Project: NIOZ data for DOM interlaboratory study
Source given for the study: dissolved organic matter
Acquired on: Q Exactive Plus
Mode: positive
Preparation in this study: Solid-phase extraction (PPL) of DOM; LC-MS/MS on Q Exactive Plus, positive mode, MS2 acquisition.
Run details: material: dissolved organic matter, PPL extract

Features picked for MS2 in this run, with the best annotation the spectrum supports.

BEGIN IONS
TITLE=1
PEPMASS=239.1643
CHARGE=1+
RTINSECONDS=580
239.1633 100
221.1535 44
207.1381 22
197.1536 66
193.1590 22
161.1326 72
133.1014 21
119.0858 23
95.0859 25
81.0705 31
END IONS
No confident match or formula.

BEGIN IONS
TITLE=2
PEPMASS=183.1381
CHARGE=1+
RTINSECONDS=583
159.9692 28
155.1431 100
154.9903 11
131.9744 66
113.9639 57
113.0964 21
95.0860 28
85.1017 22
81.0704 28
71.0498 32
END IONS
Ion formula C11H19O2+; adduct and structure open.
Peak formulas, by exact mass: 71.0498 = C4H7O+; 81.0704 = C6H9+; 85.1017 = C6H13+ (loss of C5H6O2); 95.0860 = C7H11+ (loss of C4H8O2); 113.0964 = C7H13O+ (loss of C4H6O); 155.1431 = C10H19O+ (loss of CO)

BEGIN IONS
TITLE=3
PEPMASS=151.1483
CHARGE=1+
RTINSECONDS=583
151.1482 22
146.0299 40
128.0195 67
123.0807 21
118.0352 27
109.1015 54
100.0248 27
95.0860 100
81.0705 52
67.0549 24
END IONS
Ion formula C11H19+; adduct and structure open.
Peak formulas, by exact mass: 67.0549 = C5H7+ (loss of C6H12); 81.0705 = C6H9+ (loss of C5H10); 95.0860 = C7H11+ (loss of C4H8); 109.1015 = C8H13+ (loss of C3H6); 151.1482 = precursor
